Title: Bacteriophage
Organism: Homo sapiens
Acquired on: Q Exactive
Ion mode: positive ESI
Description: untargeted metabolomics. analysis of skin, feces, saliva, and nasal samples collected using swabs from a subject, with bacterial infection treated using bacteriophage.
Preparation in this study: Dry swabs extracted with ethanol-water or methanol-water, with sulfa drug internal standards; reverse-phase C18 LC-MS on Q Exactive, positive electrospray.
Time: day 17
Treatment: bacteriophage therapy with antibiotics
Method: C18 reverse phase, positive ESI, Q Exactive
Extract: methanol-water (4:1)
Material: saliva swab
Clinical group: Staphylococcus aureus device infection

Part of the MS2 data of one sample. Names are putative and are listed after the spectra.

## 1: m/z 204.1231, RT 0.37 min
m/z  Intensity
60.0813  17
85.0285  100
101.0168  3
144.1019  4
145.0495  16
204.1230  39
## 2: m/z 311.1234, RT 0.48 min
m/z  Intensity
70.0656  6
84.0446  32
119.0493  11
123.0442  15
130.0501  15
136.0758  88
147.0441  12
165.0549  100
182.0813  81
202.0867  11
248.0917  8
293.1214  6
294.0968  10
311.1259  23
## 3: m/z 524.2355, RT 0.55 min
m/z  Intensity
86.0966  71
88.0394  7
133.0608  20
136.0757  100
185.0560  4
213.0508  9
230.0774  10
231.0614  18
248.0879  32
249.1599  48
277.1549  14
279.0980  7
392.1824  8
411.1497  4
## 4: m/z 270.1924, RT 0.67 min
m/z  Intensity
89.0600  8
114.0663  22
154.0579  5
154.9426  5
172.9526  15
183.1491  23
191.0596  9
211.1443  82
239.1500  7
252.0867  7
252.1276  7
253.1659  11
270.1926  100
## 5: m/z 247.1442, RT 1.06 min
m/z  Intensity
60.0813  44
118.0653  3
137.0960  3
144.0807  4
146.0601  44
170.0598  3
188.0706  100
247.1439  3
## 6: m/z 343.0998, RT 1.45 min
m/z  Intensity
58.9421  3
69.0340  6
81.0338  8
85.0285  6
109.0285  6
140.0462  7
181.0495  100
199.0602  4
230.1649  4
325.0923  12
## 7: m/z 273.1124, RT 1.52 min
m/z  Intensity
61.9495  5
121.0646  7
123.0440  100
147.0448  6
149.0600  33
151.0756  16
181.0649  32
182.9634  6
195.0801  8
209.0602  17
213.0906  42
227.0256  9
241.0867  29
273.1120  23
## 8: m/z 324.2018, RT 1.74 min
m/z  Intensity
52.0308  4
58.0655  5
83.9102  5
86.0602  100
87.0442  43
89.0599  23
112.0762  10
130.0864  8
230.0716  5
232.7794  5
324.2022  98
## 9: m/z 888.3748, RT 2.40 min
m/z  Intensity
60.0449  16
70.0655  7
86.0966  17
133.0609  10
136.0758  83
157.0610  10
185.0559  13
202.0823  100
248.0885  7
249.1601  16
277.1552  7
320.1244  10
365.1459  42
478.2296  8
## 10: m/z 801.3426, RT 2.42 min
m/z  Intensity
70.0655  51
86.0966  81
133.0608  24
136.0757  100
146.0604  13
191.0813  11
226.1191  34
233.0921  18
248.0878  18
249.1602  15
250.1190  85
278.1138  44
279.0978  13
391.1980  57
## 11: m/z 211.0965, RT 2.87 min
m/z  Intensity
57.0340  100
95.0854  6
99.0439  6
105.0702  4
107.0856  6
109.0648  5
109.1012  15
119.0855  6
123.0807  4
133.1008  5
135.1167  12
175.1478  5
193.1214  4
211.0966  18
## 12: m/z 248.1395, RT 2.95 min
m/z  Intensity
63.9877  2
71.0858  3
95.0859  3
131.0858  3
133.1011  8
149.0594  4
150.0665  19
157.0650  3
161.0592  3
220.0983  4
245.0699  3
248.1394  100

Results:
1 (204.1231): Composition C9H18NO4+; not identified further. Confidence 1.00.
Peaks:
- 60.0813 C3H10N+
- 85.0285 C4H5O2+
- 145.0495 C6H9O4+ (C3H9N lost)
- 204.1230 C9H18NO4+ (precursor)
2 (311.1234): Putatively Glutamyltyrosine (C14H18N2O6, [M+H]+): NC(CCC(=O)NC(Cc1ccc(O)cc1)C(=O)O)C(=O)O.
Peaks:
- 84.0446 C4H6NO+
- 119.0493 C8H7O+
- 123.0442 C7H7O2+
- 130.0501 C5H8NO3+ from *C(=O)CCC(N)C(=O)O
- 136.0758 C8H10NO+ tyrosine immonium
- 147.0441 C9H7O2+
- 165.0549 C9H9O3+ from *C(Cc1ccc(O)cc1)C(=O)O
- 182.0813 C9H12NO3+ from *NC(Cc1ccc(O)cc1)C(=O)O
- 202.0867 C12H12NO2+
- 248.0917 C13H14NO4+ (CH5NO2 lost)
- 294.0968 C14H16NO6+ (NH3 lost)
- 311.1259 C14H19N2O6+ (precursor)
3 (524.2355): Ion C23H34N5O9+, likely [M+H]+ of C23H33N5O9; structure open.
Peaks:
- 86.0966 C5H12N+
- 88.0394 C3H6NO2+
- 133.0608 C4H9N2O3+
- 136.0757 C8H10NO+
- 185.0560 C7H9N2O4+
- 213.0508 C8H9N2O5+
- 230.0774 C8H12N3O5+
- 231.0614 C8H11N2O6+
- 248.0879 C8H14N3O6+
- 249.1599 C14H21N2O2+
- 277.1549 C15H21N2O3+
- 279.0980 C13H15N2O5+
- 392.1824 C19H26N3O6+
4 (270.1924): Ion C12H24N5O2+, likely [M+H]+ of C12H23N5O2; structure open.
Possible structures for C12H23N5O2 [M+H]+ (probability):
- cyclo(L-Leu-Arg), CC(C)CC1NC(=O)C(CCCNC(=N)N)NC1=O (0.39)
- CCC(C)C1NC(=O)C(CCCNC(=N)N)NC1=O (in silico) (0.03)
- not listed (0.58)
Peaks:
- 114.0663 C4H8N3O+
- 183.1491 C10H19N2O+ (C2H5N3O lost)
- 211.1443 C11H19N2O2+ (CH5N3 lost)
- 239.1500 C11H19N4O2+ (CH5N lost)
- 253.1659 C12H21N4O2+ (NH3 lost)
- 270.1926 C12H24N5O2+ (precursor)
5 (247.1442): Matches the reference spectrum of Hypaphorine. Formula C14H18N2O2, ion [M+H]+, structure C[N+](C)(C)C(Cc1c[nH]c2ccccc12)C(=O)[O-].
Peaks:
- 60.0813 C3H10N+ protonated trimethylamine
- 118.0653 C8H8N+ from *c1c[nH]c2ccccc12
- 144.0807 C10H10N+
- 146.0601 C9H8NO+
- 170.0598 C11H8NO+ (C3H11NO lost)
- 188.0706 C11H10NO2+ (C3H9N lost)
- 247.1439 C14H19N2O2+ (precursor)
6 (343.0998): Ion C13H20NaO9+; neutral C13H20O9, RDBE 4; structure open.
Peaks:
- 69.0340 C4H5O+
- 81.0338 C5H5O+
- 85.0285 C4H5O2+
- 109.0285 C6H5O2+
- 181.0495 C9H9O4+
- 199.0602 C9H11O5+
7 (273.1124): Ion C16H17O4+, likely [M+H]+ of C16H16O4; structure open. Confidence 0.98.
Possible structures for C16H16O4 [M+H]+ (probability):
- 3,3'-dimethoxystilbene-4,4'-diol, COc1cc(C=Cc2ccc(O)c(OC)c2)ccc1O (0.30)
- COc1ccc(C=Cc2ccc(OC)c(O)c2)cc1O (0.07)
- COc1cc(C=Cc2cccc(OC)c2O)ccc1O (0.06)
- not listed (0.57)
Peaks:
- 121.0646 C8H9O+
- 123.0440 C7H7O2+
- 147.0448 C9H7O2+
- 149.0600 C9H9O2+
- 151.0756 C9H11O2+
- 181.0649 C13H9O+ (C3H8O3 lost)
- 195.0801 C14H11O+ (C2H6O3 lost)
- 209.0602 C14H9O2+ (C2H8O2 lost)
- 213.0906 C14H13O2+ (C2H4O2 lost)
- 241.0867 C15H13O3+ (CH4O lost)
- 273.1120 C16H17O4+ (precursor)
8 (324.2018): Tentative composition C14H30NO7+.
Peaks:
- 58.0655 C3H8N+
- 86.0602 C4H8NO+
- 87.0442 C4H7O2+
- 89.0599 C4H9O2+
- 112.0762 C6H10NO+
- 130.0864 C6H12NO2+
- 324.2022 C14H30NO7+ (precursor)
9 (888.3748): Ion C39H54N9O15+, likely [M+H]+ of C39H53N9O15; structure open. Confidence 0.91.
Peaks:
- 60.0449 C2H6NO+
- 70.0655 C4H8N+
- 86.0966 C5H12N+
- 133.0609 C4H9N2O3+
- 136.0758 C8H10NO+
- 157.0610 C6H9N2O3+
- 185.0559 C7H9N2O4+
- 202.0823 C7H12N3O4+
- 249.1601 C14H21N2O2+
- 277.1552 C15H21N2O3+
- 320.1244 C15H18N3O5+
- 365.1459 C16H21N4O6+
10 (801.3426): Composition C36H49N8O13+; not identified further. Likely class: Polypeptides. Confidence 0.98.
Peaks:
- 70.0655 C4H8N+
- 86.0966 C5H12N+
- 133.0608 C4H9N2O3+
- 136.0757 C8H10NO+
- 146.0604 C9H8NO+
- 191.0813 C10H11N2O2+
- 226.1191 C10H16N3O3+
- 233.0921 C12H13N2O3+
- 248.0878 C8H14N3O6+
- 249.1602 C14H21N2O2+
- 250.1190 C12H16N3O3+
- 278.1138 C13H16N3O4+
- 279.0978 C13H15N2O5+
11 (211.0965): Composition C11H15O4+; not identified further.
Peaks:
- 57.0340 C3H5O+
- 95.0854 C7H11+
- 99.0439 C5H7O2+
- 105.0702 C8H9+
- 107.0856 C8H11+
- 109.0648 C7H9O+
- 109.1012 C8H13+
- 119.0855 C9H11+ (C2H4O4 lost)
- 123.0807 C8H11O+ (C3H4O3 lost)
- 133.1008 C10H13+ (CH2O4 lost)
- 211.0966 C11H15O4+ (precursor)
12 (248.1395): Tentative composition C13H18N3O2+.
Peaks:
- 71.0858 C5H11+
- 95.0859 C7H11+
- 131.0858 C10H11+
- 133.1011 C10H13+
- 149.0594 C9H9O2+ (C4H9N3 lost)
- 150.0665 C7H8N3O+ (C6H10O lost)
- 157.0650 C11H9O+ (C2H9N3O lost)
- 161.0592 C10H9O2+ (C3H9N3 lost)
- 248.1394 C13H18N3O2+ (precursor)
